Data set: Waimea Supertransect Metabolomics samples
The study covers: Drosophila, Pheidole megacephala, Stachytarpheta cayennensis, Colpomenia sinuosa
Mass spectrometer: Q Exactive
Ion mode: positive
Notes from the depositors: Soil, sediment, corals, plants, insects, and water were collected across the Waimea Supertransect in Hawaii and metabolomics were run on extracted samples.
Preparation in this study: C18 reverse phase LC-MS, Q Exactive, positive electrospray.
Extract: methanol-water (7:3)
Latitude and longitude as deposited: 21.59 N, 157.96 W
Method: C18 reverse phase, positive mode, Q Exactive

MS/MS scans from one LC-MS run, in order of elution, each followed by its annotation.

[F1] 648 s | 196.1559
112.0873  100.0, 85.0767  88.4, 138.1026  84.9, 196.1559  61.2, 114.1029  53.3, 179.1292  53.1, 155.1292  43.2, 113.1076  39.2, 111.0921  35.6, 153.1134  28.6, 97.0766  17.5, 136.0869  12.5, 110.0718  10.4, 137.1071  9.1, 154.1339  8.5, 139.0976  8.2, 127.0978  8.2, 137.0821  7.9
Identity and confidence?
Tentative composition C9H18N5+. Confidence 0.73.
Fragment ions: m/z 85.0767 C4H9N2+ | m/z 97.0766 C5H9N2+ | m/z 110.0718 C5H8N3+ | m/z 111.0921 C6H11N2+ | m/z 112.0873 C5H10N3+ | m/z 113.1076 C6H13N2+ | m/z 114.1029 C5H12N3+ | m/z 127.0978 C5H11N4+ | m/z 137.0821 C6H9N4+ | m/z 137.1071 C8H13N2+ | m/z 138.1026 C7H12N3+ | m/z 139.0976 C6H11N4+ | m/z 153.1134 C7H13N4+ | m/z 154.1339 C8H16N3+ | m/z 155.1292 C7H15N4+ | m/z 179.1292 C9H15N4+ | m/z 196.1559 C9H18N5+ (precursor)

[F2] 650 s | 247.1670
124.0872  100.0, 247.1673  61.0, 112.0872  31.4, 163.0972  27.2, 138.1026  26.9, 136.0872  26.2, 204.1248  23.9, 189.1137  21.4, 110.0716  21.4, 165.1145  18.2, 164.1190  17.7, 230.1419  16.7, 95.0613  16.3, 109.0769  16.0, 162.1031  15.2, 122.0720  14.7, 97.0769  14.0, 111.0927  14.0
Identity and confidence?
Composition C12H19N6+; not identified further. This ion alone may not settle the call. Confidence 0.93.
Fragment ions: m/z 95.0613 C5H7N2+ | m/z 97.0769 C5H9N2+ | m/z 109.0769 C6H9N2+ | m/z 110.0716 C5H8N3+ | m/z 111.0927 C6H11N2+ | m/z 112.0872 C5H10N3+ | m/z 138.1026 C7H12N3+ | m/z 162.1031 C9H12N3+ | m/z 164.1190 C9H14N3+ | m/z 165.1145 C8H13N4+ | m/z 189.1137 C10H13N4+ | m/z 204.1248 C10H14N5+ | m/z 230.1419 C12H16N5+ | m/z 247.1673 C12H19N6+ (precursor)

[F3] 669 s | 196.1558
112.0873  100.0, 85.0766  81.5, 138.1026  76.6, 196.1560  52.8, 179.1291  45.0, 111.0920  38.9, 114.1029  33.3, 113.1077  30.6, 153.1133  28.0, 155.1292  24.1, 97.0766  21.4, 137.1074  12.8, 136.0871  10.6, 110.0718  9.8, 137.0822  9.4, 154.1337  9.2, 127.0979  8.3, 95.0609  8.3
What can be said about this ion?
Tentative composition C9H18N5+. Confidence 0.73.
Fragment ions: m/z 85.0766 C4H9N2+ | m/z 95.0609 C5H7N2+ | m/z 97.0766 C5H9N2+ | m/z 110.0718 C5H8N3+ | m/z 111.0920 C6H11N2+ | m/z 112.0873 C5H10N3+ | m/z 113.1077 C6H13N2+ | m/z 114.1029 C5H12N3+ | m/z 127.0979 C5H11N4+ | m/z 137.0822 C6H9N4+ | m/z 137.1074 C8H13N2+ | m/z 138.1026 C7H12N3+ | m/z 153.1133 C7H13N4+ | m/z 154.1337 C8H16N3+ | m/z 155.1292 C7H15N4+ | m/z 179.1291 C9H15N4+ | m/z 196.1560 C9H18N5+ (precursor)

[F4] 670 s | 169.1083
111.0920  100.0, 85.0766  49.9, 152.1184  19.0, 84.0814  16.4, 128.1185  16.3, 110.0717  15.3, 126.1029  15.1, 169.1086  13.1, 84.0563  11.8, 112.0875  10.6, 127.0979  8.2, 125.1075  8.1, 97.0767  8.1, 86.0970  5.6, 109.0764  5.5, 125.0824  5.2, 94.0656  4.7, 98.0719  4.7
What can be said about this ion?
Composition C7H13N4O+; not identified further. Confidence 0.98.
Fragment ions: m/z 84.0563 C3H6N3+ | m/z 84.0814 C5H10N+ | m/z 85.0766 C4H9N2+ | m/z 86.0970 C5H12N+ | m/z 94.0656 C6H8N+ | m/z 97.0767 C5H9N2+ | m/z 98.0719 C4H8N3+ | m/z 109.0764 C6H9N2+ | m/z 110.0717 C5H8N3+ | m/z 111.0920 C6H11N2+ | m/z 112.0875 C5H10N3+ | m/z 125.0824 C5H9N4+ | m/z 126.1029 C6H12N3+ | m/z 127.0979 C5H11N4+ | m/z 169.1086 C7H13N4O+ (precursor)

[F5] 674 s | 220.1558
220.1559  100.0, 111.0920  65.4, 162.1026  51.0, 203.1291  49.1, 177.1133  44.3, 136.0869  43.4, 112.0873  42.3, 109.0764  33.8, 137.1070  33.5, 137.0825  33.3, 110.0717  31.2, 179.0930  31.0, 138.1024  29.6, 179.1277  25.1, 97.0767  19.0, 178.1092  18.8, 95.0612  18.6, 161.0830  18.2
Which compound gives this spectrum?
Composition C11H18N5+; not identified further. This ion alone may not settle the call. Confidence 0.97.
Fragment ions: m/z 95.0612 C5H7N2+ | m/z 97.0767 C5H9N2+ | m/z 109.0764 C6H9N2+ | m/z 110.0717 C5H8N3+ | m/z 111.0920 C6H11N2+ | m/z 112.0873 C5H10N3+ | m/z 137.0825 C6H9N4+ | m/z 137.1070 C8H13N2+ | m/z 138.1024 C7H12N3+ | m/z 161.0830 C8H9N4+ | m/z 162.1026 C9H12N3+ | m/z 178.1092 C8H12N5+ | m/z 203.1291 C11H15N4+ | m/z 220.1559 C11H18N5+ (precursor)

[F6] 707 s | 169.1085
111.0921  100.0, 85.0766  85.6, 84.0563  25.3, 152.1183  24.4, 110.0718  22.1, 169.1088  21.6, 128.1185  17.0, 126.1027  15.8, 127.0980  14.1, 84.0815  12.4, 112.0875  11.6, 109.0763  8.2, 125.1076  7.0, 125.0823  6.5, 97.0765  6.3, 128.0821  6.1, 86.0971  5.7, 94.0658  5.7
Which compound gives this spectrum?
Composition C7H13N4O+; not identified further. Confidence 0.98.
Fragment ions: m/z 84.0563 C3H6N3+ | m/z 84.0815 C5H10N+ | m/z 85.0766 C4H9N2+ | m/z 86.0971 C5H12N+ | m/z 94.0658 C6H8N+ | m/z 97.0765 C5H9N2+ | m/z 109.0763 C6H9N2+ | m/z 110.0718 C5H8N3+ | m/z 111.0921 C6H11N2+ | m/z 112.0875 C5H10N3+ | m/z 125.0823 C5H9N4+ | m/z 126.1027 C6H12N3+ | m/z 127.0980 C5H11N4+ | m/z 128.0821 C5H10N3O+ | m/z 169.1088 C7H13N4O+ (precursor)

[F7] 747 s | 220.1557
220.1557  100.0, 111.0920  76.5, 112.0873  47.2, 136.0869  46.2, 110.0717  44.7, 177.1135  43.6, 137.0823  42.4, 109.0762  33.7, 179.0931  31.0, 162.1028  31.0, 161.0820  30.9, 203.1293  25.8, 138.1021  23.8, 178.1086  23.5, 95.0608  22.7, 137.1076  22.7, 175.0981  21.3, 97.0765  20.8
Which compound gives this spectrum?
Composition C11H18N5+; not identified further. This ion alone may not settle the call. Confidence 0.97.
Fragment ions: m/z 95.0608 C5H7N2+ | m/z 97.0765 C5H9N2+ | m/z 109.0762 C6H9N2+ | m/z 110.0717 C5H8N3+ | m/z 111.0920 C6H11N2+ | m/z 112.0873 C5H10N3+ | m/z 137.0823 C6H9N4+ | m/z 137.1076 C8H13N2+ | m/z 138.1021 C7H12N3+ | m/z 161.0820 C8H9N4+ | m/z 162.1028 C9H12N3+ | m/z 175.0981 C9H11N4+ | m/z 178.1086 C8H12N5+ | m/z 203.1293 C11H15N4+ | m/z 220.1557 C11H18N5+ (precursor)

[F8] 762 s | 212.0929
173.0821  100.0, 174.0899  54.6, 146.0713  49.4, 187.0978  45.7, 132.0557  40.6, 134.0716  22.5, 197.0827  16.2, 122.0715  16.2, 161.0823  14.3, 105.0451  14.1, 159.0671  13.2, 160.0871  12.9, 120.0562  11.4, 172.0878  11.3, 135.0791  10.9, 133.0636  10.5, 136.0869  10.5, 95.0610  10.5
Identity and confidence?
C11H10N5+ fits the precursor and fragments; [M+H]+ of C11H9N5. Structure not assigned.
Fragment ions: m/z 95.0610 C5H7N2+ | m/z 105.0451 C6H5N2+ | m/z 132.0557 C7H6N3+ | m/z 133.0636 C7H7N3+• | m/z 146.0713 C8H8N3+ | m/z 159.0671 C8H7N4+ | m/z 172.0878 C10H10N3+ | m/z 173.0821 C9H9N4+
